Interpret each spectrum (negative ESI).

{"Id": "F1", "Precursor": 507.1937, "Charge": "1-", "MZ": [101.025, 119.036, 126.905, 136.878, 138.875, 149.046, 161.046, 179.058, 235.085, 253.093, 254.097], "y": [3.1, 8.5, 3.7, 6.1, 3.8, 2.2, 9.5, 4.3, 3.7, 100.0, 14.3], "assignment": ["", "C4H7O4-", "", "", "", "", "C6H9O5-", "", "", "C9H17O8-", ""]}
The ion is C18H35O16-. Another ion of the same compound would help confirm this. Confidence 0.90. RT 31 s.

{"Id": "F2", "Precursor": 529.2579, "Charge": "1-", "MZ": [152.996, 227.033, 257.229, 257.238, 301.217, 302.220, 437.211, 449.320, 527.252, 529.258], "y": [15.1, 16.3, 14.3, 4.0, 100.0, 21.4, 5.3, 3.7, 10.4, 35.1], "assignment": ["C3H6O5P-", "C6H12O7P-", "", "", "C20H29O2-", "", "C23H34O6P-", "", "", ""]}
Lipid: LPG 20:5 (C26H43O9P, [M-H]-). RT 407 s.

{"Id": "F3", "Precursor": 205.1602, "Charge": "1-", "MZ": [149.098, 189.129, 190.130, 205.159], "y": [1.4, 1.5, 1.2, 100.0], "assignment": ["C10H13O-", "C13H17O-", "", "C14H21O- (precursor)"]}
C14H21O-; most likely C14H22O as [M-H]-. No structure assigned. Confidence 0.94. RT 498 s.
Chance of each structure for C14H22O [M-H]-: 2,6-Di-tert-butylphenol, CC(C)(C)c1cccc(C(C)(C)C)c1O: 0.16 | 2,4-di-tert-Butylphenol, CC(C)(C)c1ccc(O)c(C(C)(C)C)c1: 0.08 | 2-tert-butyl-3-methyl-6-propan-2-ylphenol, Cc1ccc(C(C)C)c(O)c1C(C)(C)C: 0.05 | 2,3-ditert-butylphenol, CC(C)(C)c1cccc(O)c1C(C)(C)C: 0.04 | 2,5-Di-tert-butylphenol, CC(C)(C)c1ccc(C(C)(C)C)c(O)c1: 0.04 | something else: 0.63

{"Id": "F4", "Precursor": 439.3064, "Charge": "1-", "MZ": [135.045, 179.034, 265.182, 309.169], "y": [11.5, 29.5, 100.0, 19.5], "assignment": ["C8H7O2-", "", "C16H25O3-", ""]}
C25H43O6-; most likely C25H44O6 as [M-H]-. No structure assigned. Confidence 0.97. RT 521 s.
Chance of each structure for C25H44O6 [M-H]-: 3,4-bis(2-ethylhexoxycarbonyl)cyclohexane-1-carboxylic acid, CCCCC(CC)COC(=O)C1CCC(C(=O)O)CC1C(=O)OCC(CC)CCCC: 0.18 | 2,6-bis(2-ethylhexoxycarbonyl)cyclohexane-1-carboxylic acid, CCCCC(CC)COC(=O)C1CCCC(C(=O)OCC(CC)CCCC)C1C(=O)O: 0.04 | CC(C)CCCCCOC(=O)C1CCC(C(=O)O)CC1C(=O)OCCCCCC(C)C: 0.04 | 3,4-bis(octoxycarbonyl)cyclohexane-1-carboxylic acid, CCCCCCCCOC(=O)C1CCC(C(=O)O)CC1C(=O)OCCCCCCCC: 0.03 | 2,3-bis(2-ethylhexoxycarbonyl)cyclohexane-1-carboxylic acid, CCCCC(CC)COC(=O)C1CCCC(C(=O)O)C1C(=O)OCC(CC)CCCC: 0.03 | something else: 0.68

{"Id": "F5", "Precursor": 691.3987, "Charge": "1-", "MZ": [281.251, 282.252, 655.422, 656.427, 657.432, 691.395], "y": [24.2, 11.8, 100.0, 21.9, 12.7, 18.2], "assignment": ["", "", "C39H59O8-", "", "", "C39H60ClO8- (precursor)"]}
C39H60ClO8-; most likely C39H60O8 as [M+Cl]-. No structure assigned. Likely class: Benzene and substituted derivatives. Another ion of the same compound would help confirm this. Confidence 0.90. RT 550 s.

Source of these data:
Sample origin: Asparagopsis taxiformis
Instrument: Bruker timsTOF
Study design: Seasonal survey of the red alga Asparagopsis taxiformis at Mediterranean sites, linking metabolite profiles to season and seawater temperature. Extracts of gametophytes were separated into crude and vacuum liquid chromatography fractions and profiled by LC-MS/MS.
Time: Winter
Sampling year: 2022
Material: gametophyte thalli
Sample: sample source: sample
Project: Seasonal Signatures in Asparagopsis taxiformis (Rhodophyta) Holobiont: Linking Epiphytic Microbial Communities, Metabolite Profiles, and Bioactivity
Accession: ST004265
